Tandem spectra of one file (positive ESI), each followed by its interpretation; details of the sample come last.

MsmsSpectrum(Spectrum="F1", ParentMz=294.1699, Z="1+", ions={80.0501: (32, "C5H6N+"), 95.0860: (33, "C7H11+ (C9H13NO4 lost)"), 140.0706: (11, "C7H10NO2+ (C9H14O2 lost)"), 202.1226: (19, "C13H16NO+ (C3H8O3 lost)"), 203.1066: (12, "C13H15O2+ (C3H9NO2 lost)"), 205.1225: (11, "C13H17O2+ (C3H7NO2 lost)"), 221.1172: (33, "C13H17O3+ (C3H7NO lost)"), 234.1486: (15, "C14H20NO2+ (C2H4O2 lost)"), 262.1443: (17, "C15H20NO3+ (CH4O lost)"), 294.1705: (100, "C16H24NO4+ precursor")})
Annotation: The ion is C16H24NO4+. Retention 1.1 min.

MsmsSpectrum(Spectrum="F2", ParentMz=362.1572, Z="1+", ions={81.0705: (1, "C6H9+"), 138.0527: (4, "C5H9NNaO2+"), 203.1047: (2, "C11H16NaO2+ (C6H9NO4 lost)"), 244.1309: (2, "C13H19NNaO2+ (C4H6O4 lost)"), 286.1412: (2, "C15H21NNaO3+ (C2H4O3 lost)"), 318.1681: (2, "C16H25NNaO4+ (CO2 lost)"), 321.1315: (2, "C15H22NaO6+ (C2H3N lost)"), 326.1968: 1, 330.1361: 1, 362.1578: (100, "C17H25NNaO6+ precursor")})
Annotation: Likely formula C17H25NO6 ([M+Na]+, ion C17H25NNaO6+). Retention 1.1 min.
Possible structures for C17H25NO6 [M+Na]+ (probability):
- 14% CC1CCC2C(C)C(=NCC(=O)O)OC3OC4(C)CCC1C32OO4
- 86% not listed

MsmsSpectrum(Spectrum="F3", ParentMz=296.1493, Z="1+", ions={88.0399: (8, "C3H6NO2+"), 149.0963: (10, "C10H13O+ (C5H9NO4 lost)"), 165.0911: (9, "C10H13O2+ (C5H9NO3 lost)"), 178.0863: (5, "C10H12NO2+ (C5H10O3 lost)"), 191.1067: (7, "C12H15O2+ (C3H7NO3 lost)"), 192.1019: (6, "C11H14NO2+ (C4H8O3 lost)"), 208.1332: (6, "C12H18NO2+ (C3H4O3 lost)"), 238.1073: (10, "C12H16NO4+ (C3H6O lost)"), 250.1438: (15, "C14H20NO3+ (CH2O2 lost)"), 296.1507: (100, "C15H22NO5+ precursor")})
Annotation: Likely formula C15H21NO5 ([M+H]+, ion C15H22NO5+). Retention 1.1 min.

MsmsSpectrum(Spectrum="F4", ParentMz=312.1436, Z="1+", ions={95.0860: (9, "C7H11+"), 161.0961: (17, "C11H13O+ (C4H9NO5 lost)"), 193.1226: (16, "C12H17O2+ (C3H5NO4 lost)"), 202.1223: 10, 203.1068: (9, "C13H15O2+ (C2H7NO4 lost)"), 220.1329: 14, 248.1281: (24, "C14H18NO3+ (CH2O2 + H2O lost)"), 266.1387: (66, "C14H20NO4+ (CH2O2 lost)"), 294.1328: 12, 312.1441: (100, "C15H22NO6+ precursor")})
Annotation: Likely formula C15H21NO6 ([M+H]+, ion C15H22NO6+). Retention 1.2 min.
Possible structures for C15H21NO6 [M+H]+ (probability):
- 28% Domoic acid, CC(=CC=CC(C)C(=O)O)C1CNC(C(=O)O)C1CC(=O)O
- 72% not listed

MsmsSpectrum(Spectrum="F5", ParentMz=332.1469, Z="1+", ions={135.1166: (2, "C10H15+ (C6H8NNaO5 lost)"), 149.0600: (3, "C9H9O2+ (C7H14NNaO3 lost)"), 223.0635: 4, 237.1111: (2, "C11H18NaO4+ (C5H5NO lost)"), 251.0910: (3, "C11H16NaO5+ (C5H7N lost)"), 265.1075: (2, "C14H17O5+ (C2H6NNa lost)"), 283.1175: 3, 291.1209: (5, "C14H20NaO5+ (C2H3N lost)"), 297.1338: 2, 332.1477: (100, "C16H23NNaO5+ precursor")})
Annotation: The ion is C16H23NNaO5+. Another ion of the same compound would help confirm this. Retention 1.0 min.

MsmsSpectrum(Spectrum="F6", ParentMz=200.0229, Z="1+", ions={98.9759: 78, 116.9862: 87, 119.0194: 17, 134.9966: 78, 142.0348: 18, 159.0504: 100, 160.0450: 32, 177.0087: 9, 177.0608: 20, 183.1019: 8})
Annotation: No annotation. Retention 1.4 min.

MsmsSpectrum(Spectrum="F7", ParentMz=326.1593, Z="1+", ions={95.0861: (21, "C7H11+"), 161.0959: (10, "C11H13O+ (C5H11NO5 lost)"), 175.1118: (18, "C12H15O+ (C4H9NO5 lost)"), 202.1222: 15, 203.1065: (15, "C13H15O2+ (C3H9NO4 lost)"), 230.1182: (10, "C14H16NO2+ (C2H8O4 lost)"), 248.1277: 16, 266.1388: (16, "C14H20NO4+ (C2H4O2 lost)"), 280.1541: (40, "C15H22NO4+ (CH2O2 lost)"), 326.1599: (100, "C16H24NO6+ precursor")})
Annotation: Level 3: related to the [M+H]+ ion of 3-Pyrrolidineacetic acid, 2-carboxy-4-[(1Z,3E,5R)-5-carboxy-1-methyl-1,3-hexadien-1-yl]-, (2S,3S,4S)-, CC(=CC=CC(C)C(=O)O)C1CNC(C(=O)O)C1CC(=O)O, with +CH2 (+14.0157 Da). 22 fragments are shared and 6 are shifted. So [M+H]+ of C16H23NO6. Treat the relationship as a lead only. Retention 1.2 min.

MsmsSpectrum(Spectrum="F8", ParentMz=310.1647, Z="1+", ions={88.0398: (24, "C3H6NO2+"), 132.0808: (5, "C9H10N+ (C7H14O5 lost)"), 149.0961: (6, "C10H13O+ (C6H11NO4 lost)"), 165.0910: (8, "C10H13O2+ (C6H11NO3 lost)"), 191.1065: (5, "C12H15O2+ (C4H9NO3 lost)"), 192.1018: (10, "C11H14NO2+ (C5H10O3 lost)"), 238.1072: (5, "C12H16NO4+ (C4H8O lost)"), 250.1437: (14, "C14H20NO3+ (C2H4O2 lost)"), 252.1229: (9, "C13H18NO4+ (C3H6O lost)"), 310.1653: (100, "C16H24NO5+ precursor")})
Annotation: The ion is C16H24NO5+. Retention 1.0 min.

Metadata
Source given for the study: environmental samples
Instrument: Q Exactive
Preparation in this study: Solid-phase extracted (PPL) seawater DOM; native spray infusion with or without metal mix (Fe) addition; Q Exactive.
Sample metadata: treatment: no metal added; setting: California Current Ecosystem surface seawater; material: surface seawater DOM (PPL extract); method: native electrospray, Q Exactive
Title: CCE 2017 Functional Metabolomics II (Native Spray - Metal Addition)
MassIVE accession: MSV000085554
